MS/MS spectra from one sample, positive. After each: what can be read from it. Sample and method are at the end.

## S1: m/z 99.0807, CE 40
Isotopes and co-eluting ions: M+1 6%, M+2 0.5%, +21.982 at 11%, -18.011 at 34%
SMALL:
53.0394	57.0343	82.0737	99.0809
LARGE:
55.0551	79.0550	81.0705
The ion is C6H11O+. (p = 1.00). Observed at 4.7 min.
Peaks:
99.0809: C6H11O+ precursor
81.0705: C6H9+ (H2O lost)
57.0343: C3H5O+ (C3H6 lost)
55.0551: C4H7+ (C2H4O lost)

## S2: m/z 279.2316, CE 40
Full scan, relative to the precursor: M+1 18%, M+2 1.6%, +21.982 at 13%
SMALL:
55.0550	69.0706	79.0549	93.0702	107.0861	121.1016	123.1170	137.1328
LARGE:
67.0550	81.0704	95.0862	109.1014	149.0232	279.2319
The ion is C18H31O2+. Likely class: Fatty Acyls. (p = 1.00). Observed at 4.7 min.
Peaks:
279.2319: C18H31O2+ precursor
137.1328: C10H17+ (C8H14O2 lost)
123.1170: C9H15+ (C9H16O2 lost)
121.1016: C9H13+ (C9H18O2 lost)
109.1014: C8H13+ (C10H18O2 lost)
107.0861: C8H11+ (C10H20O2 lost)
95.0862: C7H11+ (C11H20O2 lost)
93.0702: C7H9+ (C11H22O2 lost)
81.0704: C6H9+ (C12H22O2 lost)
79.0549: C6H7+
69.0706: C5H9+
67.0550: C5H7+
55.0550: C4H7+

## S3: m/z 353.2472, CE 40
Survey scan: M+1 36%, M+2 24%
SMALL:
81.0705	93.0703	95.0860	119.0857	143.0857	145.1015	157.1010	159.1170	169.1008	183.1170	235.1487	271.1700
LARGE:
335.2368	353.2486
The ion is C24H33O2+. Possibly formed in the source. (p = 0.99). Observed at 4.6 min.
Peaks:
353.2486: C24H33O2+ precursor
335.2368: C24H31O+ (H2O lost)
271.1700: C18H23O2+ (C6H10 lost)
235.1487: C18H19+ (C6H14O2 lost)
183.1170: C14H15+ (C10H18O2 lost)
159.1170: C12H15+ (C12H18O2 lost)
157.1010: C12H13+ (C12H20O2 lost)
145.1015: C11H13+
143.0857: C11H11+
119.0857: C9H11+
95.0860: C7H11+
93.0703: C7H9+
81.0705: C6H9+

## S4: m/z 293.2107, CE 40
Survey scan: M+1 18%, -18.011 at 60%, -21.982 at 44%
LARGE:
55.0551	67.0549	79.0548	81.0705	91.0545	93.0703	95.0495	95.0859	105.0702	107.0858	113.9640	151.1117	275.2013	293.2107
The ion is C18H29O3+. (p = 1.00). Observed at 4.6 min.
Peaks:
293.2107: C18H29O3+ precursor
275.2013: C18H27O2+ (H2O lost)
151.1117: C10H15O+ (C8H14O2 lost)
107.0858: C8H11+ (C10H18O3 lost)
105.0702: C8H9+ (C10H20O3 lost)
95.0859: C7H11+ (C11H18O3 lost)
95.0495: C6H7O+ (C12H22O2 lost)
93.0703: C7H9+
91.0545: C7H7+
81.0705: C6H9+
79.0548: C6H7+
67.0549: C5H7+
55.0551: C4H7+

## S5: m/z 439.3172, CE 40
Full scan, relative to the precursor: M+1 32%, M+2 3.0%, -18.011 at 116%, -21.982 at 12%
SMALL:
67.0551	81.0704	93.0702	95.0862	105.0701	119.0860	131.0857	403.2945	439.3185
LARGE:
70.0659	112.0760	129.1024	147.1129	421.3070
Precursor ion composition C24H43N2O5+; no structure assigned. Observed at 4.6 min.
Peaks:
439.3185: C24H43N2O5+ precursor
421.3070: C24H41N2O4+ (H2O lost)
147.1129: C6H15N2O2+
131.0857: C10H11+
129.1024: C6H13N2O+
119.0860: C9H11+
112.0760: C6H10NO+
105.0701: C8H9+
95.0862: C7H11+
93.0702: C7H9+
81.0704: C6H9+
70.0659: C4H8N+
67.0551: C5H7+

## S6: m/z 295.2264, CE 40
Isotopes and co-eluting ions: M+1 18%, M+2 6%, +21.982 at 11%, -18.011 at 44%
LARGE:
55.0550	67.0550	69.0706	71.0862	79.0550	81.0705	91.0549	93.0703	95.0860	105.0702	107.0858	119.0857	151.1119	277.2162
FA 18:3;O, C18H30O3, [M+H]+ (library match). The places of the oxygens and of any double bond are not determined. Observed at 4.6 min.
Peaks:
277.2162: C18H29O2+ (H2O lost)
151.1119: C10H15O+ (C8H16O2 lost)
119.0857: C9H11+ (C9H20O3 lost)
107.0858: C8H11+ (C10H20O3 lost)
105.0702: C8H9+ (C10H22O3 lost)
95.0860: C7H11+
93.0703: C7H9+
91.0549: C7H7+
81.0705: C6H9+
79.0550: C6H7+
71.0862: C5H11+
69.0706: C5H9+
67.0550: C5H7+
55.0550: C4H7+

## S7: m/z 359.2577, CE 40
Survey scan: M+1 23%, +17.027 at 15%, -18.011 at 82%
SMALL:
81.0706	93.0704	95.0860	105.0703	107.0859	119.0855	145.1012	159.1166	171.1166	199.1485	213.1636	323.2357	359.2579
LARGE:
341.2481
The ion is C23H35O3+. Likely class: Steroids and steroid derivatives. (p = 1.00). Observed at 4.7 min.
Peaks:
359.2579: C23H35O3+ precursor
341.2481: C23H33O2+ (H2O lost)
213.1636: C16H21+ (C7H14O3 lost)
199.1485: C15H19+ (C8H16O3 lost)
171.1166: C13H15+ (C10H20O3 lost)
159.1166: C12H15+
145.1012: C11H13+
119.0855: C9H11+
107.0859: C8H11+
105.0703: C8H9+
95.0860: C7H11+
93.0704: C7H9+
81.0706: C6H9+

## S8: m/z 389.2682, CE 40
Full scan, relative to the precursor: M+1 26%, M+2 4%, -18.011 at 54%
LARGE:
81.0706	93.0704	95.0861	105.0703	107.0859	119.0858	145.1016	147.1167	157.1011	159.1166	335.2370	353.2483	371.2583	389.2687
The ion is C24H37O4+. (p = 1.00). Observed at 4.6 min.
Peaks:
389.2687: C24H37O4+ precursor
371.2583: C24H35O3+ (H2O lost)
353.2483: C24H33O2+ (2 H2O lost)
335.2370: C24H31O+ (3 H2O lost)
159.1166: C12H15+
157.1011: C12H13+
147.1167: C11H15+
145.1016: C11H13+
119.0858: C9H11+
107.0859: C8H11+
105.0703: C8H9+
95.0861: C7H11+
93.0704: C7H9+
81.0706: C6H9+

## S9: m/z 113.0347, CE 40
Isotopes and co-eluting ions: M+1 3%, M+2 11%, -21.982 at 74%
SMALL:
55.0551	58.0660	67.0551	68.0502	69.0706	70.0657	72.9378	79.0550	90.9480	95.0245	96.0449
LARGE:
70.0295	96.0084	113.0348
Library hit: Uracil; C4H4N2O2; [M+H]+; O=c1cc[nH]c(=O)[nH]1. Observed at 4.6 min.
Peaks:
113.0348: C4H5N2O2+ precursor
96.0084: C4H2NO2+ (NH3 lost)
95.0245: C4H3N2O+ (H2O lost)
70.0295: C3H4NO+ (HNCO lost)

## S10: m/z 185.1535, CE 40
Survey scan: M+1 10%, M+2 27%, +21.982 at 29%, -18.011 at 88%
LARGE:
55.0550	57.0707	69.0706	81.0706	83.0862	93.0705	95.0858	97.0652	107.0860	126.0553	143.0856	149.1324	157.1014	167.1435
The ion is C11H21O2+. (p = 1.00). Observed at 4.7 min.
Peaks:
167.1435: C11H19O+ (H2O lost)
149.1324: C11H17+ (2 H2O lost)
107.0860: C8H11+ (C3H10O2 lost)
97.0652: C6H9O+ (C5H12O lost)
95.0858: C7H11+ (C4H10O2 lost)
93.0705: C7H9+ (C4H12O2 lost)
83.0862: C6H11+ (C5H10O2 lost)
81.0706: C6H9+ (C5H12O2 lost)
69.0706: C5H9+ (C6H12O2 lost)
57.0707: C4H9+ (C7H12O2 lost)
55.0550: C4H7+ (C7H14O2 lost)

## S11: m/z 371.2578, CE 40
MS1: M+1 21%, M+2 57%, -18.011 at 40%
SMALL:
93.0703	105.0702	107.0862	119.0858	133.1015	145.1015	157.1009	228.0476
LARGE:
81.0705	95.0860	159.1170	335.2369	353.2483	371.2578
Level 3: related to the [M+H-H2O]+ ion of Gitoxigenin, CC12CCC(O)CC1CCC1C2CCC2(C)C(C3=CC(=O)OC3)C(O)CC12O, with +CH2 -O (-1.9793 Da). 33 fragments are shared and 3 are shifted. Ion formula C24H35O3+. Treat the relationship as a lead only. May be an in-source fragment of S8. Observed at 4.6 min.
Peaks:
371.2578: C24H35O3+ precursor
353.2483: C24H33O2+ (H2O lost)
335.2369: C24H31O+ (2 H2O lost)
159.1170: C12H15+
157.1009: C12H13+
145.1015: C11H13+
133.1015: C10H13+
119.0858: C9H11+
107.0862: C8H11+
105.0702: C8H9+
95.0860: C7H11+
93.0703: C7H9+
81.0705: C6H9+

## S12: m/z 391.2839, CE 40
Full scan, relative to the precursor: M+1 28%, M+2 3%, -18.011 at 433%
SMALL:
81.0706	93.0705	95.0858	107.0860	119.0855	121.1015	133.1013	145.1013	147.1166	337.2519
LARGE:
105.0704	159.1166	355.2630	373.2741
Likely formula C24H38O4 ([M+H]+, ion C24H39O4+). Likely class: Steroids and steroid derivatives. (p = 0.80). Observed at 4.6 min.
Peaks:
373.2741: C24H37O3+ (H2O lost)
355.2630: C24H35O2+ (2 H2O lost)
159.1166: C12H15+
147.1166: C11H15+
145.1013: C11H13+
133.1013: C10H13+
121.1015: C9H13+
119.0855: C9H11+
107.0860: C8H11+
105.0704: C8H9+
95.0858: C7H11+
93.0705: C7H9+
81.0706: C6H9+
Candidates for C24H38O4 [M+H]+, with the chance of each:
CC(CCC(=O)O)C1CCC2C3CC(=O)C4CC(O)CCC4(C)C3CCC12C (9%)
3beta,7beta-Dihydroxychol-5-en-24-oic Acid, CC(CCC(=O)O)C1CCC2C3C(O)C=C4CC(O)CCC4(C)C3CCC12C (5%)
not listed (86%)

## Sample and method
Organism: Mus musculus
Instrument: ABI Sciex 5600 TripleTOF
Sample metadata: treatment: ovariectomy plus saline injection; material: Feces; chromatography: Reversed phase; ACQUITY UPLC BEH C18 (100 x 2.1mm,1.7um); sample source: feces
Dataset: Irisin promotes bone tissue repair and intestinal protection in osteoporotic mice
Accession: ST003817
